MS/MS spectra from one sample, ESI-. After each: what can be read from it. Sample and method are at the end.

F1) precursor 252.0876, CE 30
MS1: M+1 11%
**Very strong** 88.0388 [C3H6NO2-] / 252.0873 [C12H14NO5- precursor]
**Strong** 119.0486 [C8H7O-] / 208.0968 [C11H14NO3- (loss of CO2)]
**Medium** 107.0486 [C7H7O-] / 136.0759 [C8H10NO-] / 146.0443 [C5H8NO4-] / 163.0392 [C9H7O3- (loss of C3H7NO2)] / 180.0651 [C9H10NO3- (loss of C3H4O2)]
**Weak** 181.2026 / 232.9015
ID: N-Lactoyl-tyrosine (N-Lac-Tyr), C12H15NO5, [M-H]-, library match (level 2). SMILES CC(O)C(O)=NC(Cc1ccc(O)cc1)C(=O)O. (Carboxylic acids and derivatives). Retention 6.2 min.

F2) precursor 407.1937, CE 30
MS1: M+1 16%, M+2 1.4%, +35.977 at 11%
**Very strong** 180.0650 [C9H10NO3-] / 226.1185 [C10H16N3O3-]
**Strong** 233.0937
**Medium** 96.0074 / 98.0230 / 110.0234 [C5H4NO2-] / 113.0339 [C4H5N2O2-] / 129.1019 [C6H13N2O-] / 134.0600 [C8H8NO-] / 215.0810 [C12H11N2O2-] / 227.1216 / 260.0584 / 277.0846 / 407.1967
**Weak** 72.9278 / 163.0392 / 181.0708 / 216.0657 / 234.0961
ID: The ion is C19H27N4O6-. Class: Polypeptides. Retention 6.3 min.

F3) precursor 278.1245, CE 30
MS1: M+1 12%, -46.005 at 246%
**Very strong** 146.0810 [C6H12NO3-]
**Medium** 72.9290 / 131.0123 / 147.0066 / 218.0311 / 232.1179 [C10H18NO5- (loss of CH2O2)]
**Weak** 102.9998 / 129.0532 / 204.9631 / 206.9140
ID: The ion is C11H20NO7-. Class: Carboxylic acids and derivatives. This ion alone may not settle the call. Retention 6.4 min.

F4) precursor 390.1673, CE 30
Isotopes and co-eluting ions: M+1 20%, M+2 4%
**Very strong** 164.0708 [C9H10NO2-]
**Strong** 128.0344 [C5H6NO3-] / 181.0987 / 225.0869 [C10H13N2O4-] / 257.0923
**Medium** 114.0552 [C5H8NO2-] / 127.0508 [C5H7N2O2-] / 147.0438 [C9H7O2-] / 198.1253 / 214.0882 / 224.1033 / 231.1149 / 275.1049 / 328.1697 / 372.1543 [C19H22N3O5- (loss of H2O)]
**Weak** 72.9278 / 92.0702 / 105.8961 / 126.1133 / 138.9015 / 163.0866 / 190.0512 / 207.0779 / 373.1640 / 390.1678 [C19H24N3O6- precursor]
ID: The ion is C19H24N3O6-. Class: Carboxylic acids and derivatives. Retention 6.5 min.

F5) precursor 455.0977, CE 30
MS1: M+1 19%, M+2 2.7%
**Very strong** 96.9683 [H2O4P- dihydrogen phosphate]
**Strong** 78.9574
**Medium** 199.0009 [C5H4N4O3P-] / 213.0166 [C6H6N4O3P-] / 241.0736 [C10H14N2O3P-] / 255.0865 [C13H11N4O2-]
**Weak** 138.9795 / 455.0981 [C17H20N4O9P- precursor]
ID: [M-H]-, C17H21N4O9P, Cc1cc2nc3c(O)nc(=O)nc-3n(CC(O)C(O)C(O)COP(=O)(O)O)c2cc1C, flavin mononucleotide [level 2]. (Flavin nucleotides). Retention 6.9 min.

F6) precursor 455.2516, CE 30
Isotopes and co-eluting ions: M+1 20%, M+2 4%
**Very strong** 115.0027 [C4H3O4-] / 339.2380 [C17H31N4O3-]
**Strong** 88.0388 [C3H6NO2-] / 132.0292 [C4H6NO4-] / 226.1564 / 340.2205 [C17H30N3O4-] / 411.2658 / 455.2535
**Medium** 71.0123 / 129.1019 [C6H13N2O-] / 155.0812 [C7H11N2O2-] / 166.0866 [C9H12NO2-] / 209.1280 [C11H17N2O2-] / 298.1745 [C14H24N3O4-] / 322.2112 [C17H28N3O3-]
**Weak** 96.9683 / 136.0954 / 256.0208 / 354.0231
ID: Ion C21H35N4O7-, likely [M-H]- of C21H36N4O7; structure open. Retention 7.1 min.

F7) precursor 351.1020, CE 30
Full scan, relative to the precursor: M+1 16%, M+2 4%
**Very strong** 158.0597 [C10H8NO-]
**Strong** 74.0058 [C2H4NS-] / 117.9959 [C3H4NO2S-] / 192.0471 [C10H10NOS-] / 229.1348 / 236.0374 [C11H10NO3S-]
**Medium** 72.9284 / 78.0810 / 117.0342 [C8H5O-] / 155.0813 [C7H11N2O2-] / 180.1293 / 219.0269
ID: Ion C16H19N2O5S-, likely [M-H]- of C16H20N2O5S; structure open. Retention 7.7 min.
Possible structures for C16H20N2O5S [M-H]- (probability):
- 45% Benzylpenicilloic acid, CC1(C)SC(C(NC(=O)Cc2ccccc2)C(=O)O)NC1C(=O)O
- 6% CC1(C)SC(C(C(O)=NCC(=O)O)c2ccccc2)NC1C(=O)O
- 5% CC1(C)C(C(=O)O)N2C(=O)C(NC(=O)Cc3ccccc3)C2[SH]1O
- 44% none of these

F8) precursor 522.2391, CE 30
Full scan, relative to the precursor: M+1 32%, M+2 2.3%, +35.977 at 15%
**Very strong** 126.0180 [C5H4NO3-] / 127.0494 / 148.0433 [C5H10NO2S-] / 522.2325 [C24H36N5O6S- precursor]
**Strong** 158.9246 / 424.0125 / 478.2476
**Medium** 63.9509 / 71.0236 [C2H3N2O-] / 78.9574 / 82.0281 / 153.0660 [C7H9N2O2-] / 161.0747 [C6H13N2OS-] / 163.0866 [C9H11N2O-] / 165.1023 [C9H13N2O-] / 176.9346 / 180.8261 / 215.0840 / 232.1146 [C14H18NS-] / 238.8907 / 245.1286 [C14H17N2O2-] / 256.1646 [C12H22N3O3-] / 259.0747 / 262.1554 [C16H22O3-•] / 272.9579 / 276.1029 / 331.1827 [C19H27N2OS-] / 373.1913 [C19H27N5OS-•] / 407.2123 [C23H29N5S-•]
ID: Ion C24H36N5O6S-, likely [M-H]- of C24H37N5O6S; structure open. Retention 7.8 min.
Possible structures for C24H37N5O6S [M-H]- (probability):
- 19% CSCCC(NC(=O)C(CCC(N)=O)NC(=O)C(NC(=O)C(N)Cc1ccccc1)C(C)C)C(=O)O (in silico)
- 81% none of these

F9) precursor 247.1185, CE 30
**Very strong** 173.0809 [C8H13O4- (loss of C3H6O2)]
**Strong** 111.0807 [C7H11O-] / 176.9972
**Medium** 94.9938 / 115.0189 / 130.0153 / 174.0853 / 201.0213 / 202.0171 / 217.0354 / 218.0314 / 247.1171 [C11H19O6- precursor]
**Weak** 113.0008 / 131.0123 / 203.0341 / 219.0269
ID: The ion is C11H19O6-. Retention 8.2 min.

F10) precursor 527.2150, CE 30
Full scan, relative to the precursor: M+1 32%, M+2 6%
**Very strong** 128.0346 [C5H6NO3-] / 275.1050 [C19H15O2-]
**Strong** 127.0496 [C5H7N2O2-] / 164.0707 [C9H10NO2-] / 221.0920 [C11H13N2O3-]
**Medium** 167.0450 [C7H7N2O3-] / 197.0557 [C8H9N2O4-] / 203.0835 / 214.0852 [C13H12NO2-] / 231.1149 / 276.1072
**Weak** 95.1230 / 100.1170 / 154.1349 / 242.7651 / 257.0927 / 309.6859 / 378.9184 / 392.7020 / 429.9961 / 479.1912 [C25H27N4O6- (loss of CH4O2)]
ID: Ion C26H31N4O8-, likely [M-H]- of C26H32N4O8; structure open. Retention 8.2 min.
Possible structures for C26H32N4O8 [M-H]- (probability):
- 14% NC(Cc1ccccc1)C(=O)NC(CO)C(=O)NC(CCC(=O)O)C(=O)NC(Cc1ccccc1)C(=O)O (in silico)
- 86% none of these

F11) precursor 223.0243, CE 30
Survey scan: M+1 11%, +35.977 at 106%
**Very strong** 165.0178 [C8H5O4- (loss of C2H2O2)]
**Strong** 121.0280 [C7H5O2-]
**Medium** 166.0219 / 176.9793 / 182.9883
**Weak** 139.0164 / 158.9875 / 187.8708 / 202.9929
ID: Ion C10H7O6-, likely [M-H]- of C10H8O6; structure open. Retention 8.3 min.
Possible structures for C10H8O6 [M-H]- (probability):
- 8% 4-(carboxymethoxycarbonyl)benzoic acid, O=C(O)COC(=O)c1ccc(C(=O)O)cc1 (in silico)
- 8% O=C1OCC(O)(O)OC(=O)c2ccc1cc2
- 8% 3-(carboxymethoxycarbonyl)benzoic acid, O=C(O)COC(=O)c1cccc(C(=O)O)c1
- 5% O=C1OC(O)C(O)OC(=O)c2ccc1cc2
- 71% none of these

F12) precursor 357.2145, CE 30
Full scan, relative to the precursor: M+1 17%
**Very strong** 130.0856 [C6H12NO2-] / 226.1185 [C10H16N3O3-]
**Medium** 96.0074 / 98.0230 / 129.1018 [C6H13N2O-] / 183.1127 [C9H15N2O2-] / 210.0778 [C13H10N2O-•] / 227.1022 [C10H15N2O4-]
**Weak** 165.1023 / 166.0866 [C9H12NO2-] / 357.2162
ID: The ion is C16H29N4O5-. Retention 8.5 min.

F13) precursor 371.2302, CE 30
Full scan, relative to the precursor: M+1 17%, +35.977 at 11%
**Very strong** 130.0855 [C6H12NO2-] / 240.1352 [C13H20O4-•]
**Strong** 127.0493 / 256.2036 / 371.2287 [C17H31N4O5- precursor]
**Medium** 156.9960 / 327.2399
**Weak** 93.0330 [C6H5O-] / 222.1247 / 223.1077 / 241.1373 / 309.2315
ID: The ion is C17H31N4O5-. Retention 8.7 min.

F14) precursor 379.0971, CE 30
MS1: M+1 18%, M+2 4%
**Very strong** 74.0053 / 192.0475 [C10H10NOS-]
**Medium** 142.0501 [C6H8NO3-] / 193.0509
**Weak** 98.0597 / 229.1345
ID: Ion C17H19N2O6S-, likely [M-H]- of C17H20N2O6S; structure open. Retention 9.2 min.
Possible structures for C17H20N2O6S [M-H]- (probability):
- 17% CC1(C)SC(C(NC(=O)Cc2ccccc2)C(=O)O)N(C=O)C1C(=O)O
- 12% CC1(C)SC2C(NC(=O)C(C(=O)O)c3ccccc3)C(O)N2C1C(=O)O
- 5% CC1(C)SC(C(C=O)NC(=O)C(C(=O)O)c2ccccc2)NC1C(=O)O
- 5% CC1(NC(=O)Cc2ccccc2)SC(C)(C)C(C(=O)O)(C(=O)O)N1C=O
- 61% none of these

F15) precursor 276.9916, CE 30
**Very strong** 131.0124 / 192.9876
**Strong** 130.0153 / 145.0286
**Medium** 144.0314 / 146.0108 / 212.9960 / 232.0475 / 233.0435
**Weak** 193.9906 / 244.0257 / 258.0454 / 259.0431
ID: Not annotated. Retention 9.2 min.

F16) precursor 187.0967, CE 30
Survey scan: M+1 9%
**Very strong** 125.0959 [C8H13O- (loss of CH2O3)] / 187.0965 [C9H15O4- precursor]
**Medium** 126.0999 / 169.0865 [C9H13O3- (loss of H2O)]
**Weak** 97.0643 / 166.9922
ID: Ion C9H15O4-, likely [M-H]- of C9H16O4; structure open. Retention 10.0 min.
Possible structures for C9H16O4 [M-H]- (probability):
- 32% Azelaic acid, O=C(O)CCCCCCCC(=O)O
- 3% Aspinonene, CC(O)C=CC(O)(CO)C1OC1C
- 65% none of these

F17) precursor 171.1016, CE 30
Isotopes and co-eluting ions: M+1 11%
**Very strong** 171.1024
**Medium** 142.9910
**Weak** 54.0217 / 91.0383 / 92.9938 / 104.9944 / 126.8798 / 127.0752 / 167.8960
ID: Not annotated. Retention 10.1 min.

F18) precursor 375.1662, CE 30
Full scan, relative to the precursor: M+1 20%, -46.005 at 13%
**Very strong** 145.0499 [C6H9O4-] / 173.0807 [C8H13O4-] / 247.1171 [C11H19O6-]
**Strong** 83.0487 [C5H7O-] / 111.0797 / 219.0884 / 375.1674 [C17H27O9- precursor]
**Medium** 101.0595 [C5H9O2-] / 127.0385 [C6H7O3-] / 143.0705 [C7H11O3-] / 357.0434
**Weak** 51.9572 / 116.1256 / 118.9328 / 193.9368 / 358.0374
ID: The ion is C17H27O9-. Retention 10.5 min.

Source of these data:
Species: Homo sapiens
Mass spectrometer: Agilent 6545 QTOF
This injection: material: breast cancer cells; strain: MDA-MB-231; genotype: KDM2B knockdown (shKDM2B); extract: 80% methanol; chromatography: Reversed phase; Agilent InfityLab Poroshell 120 SB-C18 (100 x 2.1mm, 2.7um)
Study: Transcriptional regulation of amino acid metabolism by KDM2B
